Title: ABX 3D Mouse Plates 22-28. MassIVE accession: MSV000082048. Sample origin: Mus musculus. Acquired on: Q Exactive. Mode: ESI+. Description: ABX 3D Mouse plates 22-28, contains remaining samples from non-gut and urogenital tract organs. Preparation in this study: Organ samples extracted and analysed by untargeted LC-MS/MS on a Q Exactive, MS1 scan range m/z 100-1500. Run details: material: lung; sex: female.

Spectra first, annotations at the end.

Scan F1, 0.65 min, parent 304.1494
strong (>30%): 132.1014 [C6H14NO2+ (loss of C6H8N2O4)] 127.0502 [C5H7N2O2+ (loss of C7H15NO4)] 102.0911 [C5H12NO+] 86.0965 [C5H12N+]
medium (5-30%): 283.7081 204.7802 195.1394 173.0558 [C6H9N2O4+ (loss of C6H13NO2)] 157.8499 145.0605 [C5H9N2O3+ (loss of C7H13NO3)] 103.0946 101.0706 [C4H9N2O+] 88.0394 [C3H6NO2+] 56.9138
Scan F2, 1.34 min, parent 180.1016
strong (>30%): 174.9842 120.0805 [C8H10N+ (loss of C2H4O2)]
Scan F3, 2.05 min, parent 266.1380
strong (>30%): 266.1375 [C14H20NO4+ precursor] 85.0284 [C4H5O2+ (loss of C10H15NO2)]
medium (5-30%): 207.0654 [C11H11O4+ (loss of C3H9N)] 105.0334 [C7H5O+ (loss of C7H15NO3)]
weak (<5%): 152.0376 140.9949 59.0604
Scan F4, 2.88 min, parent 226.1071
strong (>30%): 226.1072 [C11H16NO4+ precursor] 184.0964 [C9H14NO3+ (loss of C2H2O)]
medium (5-30%): 211.0836 [C10H13NO4+•]
weak (<5%): 208.0959 [C11H14NO3+ (loss of H2O)] 185.0999
Scan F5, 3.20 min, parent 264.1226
strong (>30%): 264.1223 [C14H18NO4+ precursor] 222.1116 [C12H16NO3+ (loss of C2H2O)] 218.1169 [C13H16NO2+ (loss of CH2O2)] 176.1068 [C11H14NO+ (loss of C3H4O3)] 100.0754 [C5H10NO+ (loss of C9H8O3)]
medium (5-30%): 165.0541 [C9H9O3+ (loss of C5H9NO)] 147.0435 [C9H7O2+ (loss of C5H11NO2)] 136.0753 [C8H10NO+ (loss of C6H8O3)] 123.0437 [C7H7O2+ (loss of C7H11NO2)] 119.0490 [C8H7O+ (loss of C6H11NO3)] 82.0651 [C5H8N+ (loss of C9H10O4)] 58.0655 [C3H8N+]
weak (<5%): 219.1219 211.7631 160.0752 [C10H10NO+ (loss of C4H8O3)] 107.0489 [C7H7O+ (loss of C7H11NO3)] 96.0806 [C6H10N+ (loss of C8H8O4)]
Scan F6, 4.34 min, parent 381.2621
strong (>30%): 209.1168 [C12H17O3+ (loss of C10H20O2)] 175.0963 [C8H15O4+] 111.0804 [C7H11O+] 83.0855 [C6H11+]
medium (5-30%): 345.2431 [C22H33O3+ (loss of 2 H2O)] 311.1738 297.9281 272.9810 131.0844 [C10H11+] 121.1369 119.0851 [C9H11+] 105.0702 [C8H9+] 95.0856 [C7H11+] 93.0697 [C7H9+] 69.0700 [C5H9+] 55.0546 [C4H7+]
Scan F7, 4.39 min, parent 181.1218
strong (>30%): 181.1219 [C11H17O2+ precursor]
medium (5-30%): 163.1114 [C11H15O+ (loss of H2O)] 145.1007 [C11H13+ (loss of 2 H2O)] 139.0751 [C8H11O2+ (loss of C3H6)] 135.1165 [C10H15+ (loss of CH2O2)] 121.1009 [C9H13+ (loss of C2H4O2)] 116.9716 107.0853 [C8H11+ (loss of C3H6O2)] 95.0854 [C7H11+ (loss of C4H6O2)]
weak (<5%): 176.9802 164.1149 153.1270 [C10H17O+ (loss of CO)] 140.9508 140.0681 139.9879 136.1199 125.0594 [C7H9O2+ (loss of C4H8)] 123.0803 [C8H11O+ (loss of C3H6O)] 119.0850 [C9H11+ (loss of C2H6O2)] 109.1009 [C8H13+ (loss of C3H4O2)] 93.0699 [C7H9+ (loss of C4H8O2)] 81.0699 [C6H9+ (loss of C5H8O2)]
Scan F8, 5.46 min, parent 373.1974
strong (>30%): 373.1977 [C20H30NaO5+ precursor] 245.1144 [C13H18NaO3+ (loss of C7H12O2)]
Scan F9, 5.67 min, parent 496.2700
strong (>30%): 184.0729 [C4H11FN3O4+]
medium (5-30%): 311.2550 [C20H33F2+ (loss of C4H3N5O4)] 186.0771 185.0764 124.9996 86.0963 [C5H12N+]
weak (<5%): 87.0995
Scan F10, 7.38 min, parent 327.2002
strong (>30%): 133.0856 [C6H13O3+ (loss of C8H18O5)] 89.0596 [C4H9O2+]
Scan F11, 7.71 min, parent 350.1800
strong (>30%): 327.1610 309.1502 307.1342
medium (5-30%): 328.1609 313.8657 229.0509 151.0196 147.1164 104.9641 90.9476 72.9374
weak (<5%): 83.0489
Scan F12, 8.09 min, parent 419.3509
strong (>30%): 401.3406 [C27H45O2+ (loss of H2O)]
medium (5-30%): 402.3392 383.3291 [C27H43O+ (loss of 2 H2O)] 351.2262 307.1046 247.2410 [C18H31+ (loss of C9H16O3)] 175.1113 [C12H15O+] 163.1476 [C12H19+] 149.1321 [C11H17+] 147.1163 [C11H15+] 135.1166 [C10H15+] 121.1007 [C9H13+] 115.0752 [C6H11O2+] 109.1010 [C8H13+] 107.0855 [C8H11+] 95.0852 [C7H11+] 93.0703 [C7H9+] 83.0856 [C6H11+] 81.0698 [C6H9+] 71.0491 [C4H7O+] 69.0700 [C5H9+] 57.0702 [C4H9+]
Scan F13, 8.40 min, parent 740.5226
strong (>30%): 184.0727 [C5H15NO4P+]
medium (5-30%): 599.5020 [C39H67O4+ (loss of C2H8NO4P)] 502.0403 420.4186 [C28H54NO+] 292.9480 213.7616 171.1510 165.8592 135.0581 99.0802 [C6H11O+] 95.0855 [C7H11+] 86.0963 [C5H12N+] 81.0699 [C6H9+] 67.0545 [C5H7+]
weak (<5%): 84.9946
Scan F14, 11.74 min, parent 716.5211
strong (>30%): 575.5006 [C37H67O4+ (loss of C2H8NO4P)] 123.1165 [C9H15+] 109.1010 [C8H13+] 95.0854 [C7H11+] 81.0700 [C6H9+] 67.0545 [C5H7+] 57.0702 [C4H9+]
medium (5-30%): 576.5033 449.4544 242.7874 135.1171 [C10H15+] 121.1010 [C9H13+] 119.0850 [C9H11+] 107.0856 [C8H11+] 97.1008 [C7H13+] 93.0700 [C7H9+] 85.1011 [C6H13+] 83.0858 [C6H11+] 79.0546 [C6H7+] 72.0455 71.0857 [C5H11+] 69.0700 [C5H9+]

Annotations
F1 (304.1494): Ion C12H22N3O6+, likely [M+H]+ of C12H21N3O6; structure open.
Structure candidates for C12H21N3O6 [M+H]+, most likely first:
- Gly-Asp-Leu, CC(C)CC(NC(=O)C(CC(=O)O)NC(=O)CN)C(=O)O (0.11)
- Gly-Asp-Ile, CCC(C)C(NC(=O)C(CC(=O)O)NC(=O)CN)C(=O)O (0.11)
- something else (0.78)
F2 (180.1016): Ion C10H14NO2+, likely [M+H]+ of C10H13NO2; structure open.
Structure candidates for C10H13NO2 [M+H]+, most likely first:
- Methyl l-phenylalaninate, COC(=O)C(N)Cc1ccccc1 (0.16)
- something else (0.84)
F3 (266.1380): Ion formula C14H20NO4+; adduct and structure open.
F4 (226.1071): Ion C11H16NO4+, likely [M+H]+ of C11H15NO4; structure open.
Structure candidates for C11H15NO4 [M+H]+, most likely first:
- N-(3,4,5-trimethoxyphenyl)acetamide, COc1cc(NC(C)=O)cc(OC)c1OC (0.18)
- 1-(2-amino-3,4,5-trimethoxyphenyl)ethanone, COc1cc(C(C)=O)c(N)c(OC)c1OC (0.16)
- something else (0.66)
F5 (264.1226): Ion C14H18NO4+, likely [M+H]+ of C14H17NO4; structure open.
Structure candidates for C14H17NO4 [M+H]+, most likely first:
- CC(=O)C=C(C)NC(Cc1ccc(O)cc1)C(=O)O (in silico) (0.11)
- something else (0.89)
F6 (381.2621): Ion formula C22H37O5+; adduct and structure open.
F7 (181.1218): Ion formula C11H17O2+; adduct and structure open. Class: Benzofurans. Possibly formed in the source.
F8 (373.1974): Ion formula C20H30NaO5+; adduct and structure open.
Structure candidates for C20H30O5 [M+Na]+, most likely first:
- O=C1OC(CO)(COC(=O)C2CCCCC2)CC1=CC1CCCCC1 (0.11)
- something else (0.89)
F9 (496.2700): Best formula C24H35F2N5O4 as [M+H]+; not identified further.
F10 (327.2002): Ion formula C14H31O8+; adduct and structure open. Class: Organooxygen compounds.
F11 (350.1800): No confident match or formula.
F12 (419.3509): Ion formula C27H47O3+; adduct and structure open.
F13 (740.5226): Ion formula C41H75NO8P+; adduct and structure open. Class: Glycerophospholipids.
F14 (716.5211): phosphatidylethanolamine; PE 34:2; C39H74NO8P; [M+H]+. Sum composition; the individual chains are not resolved.
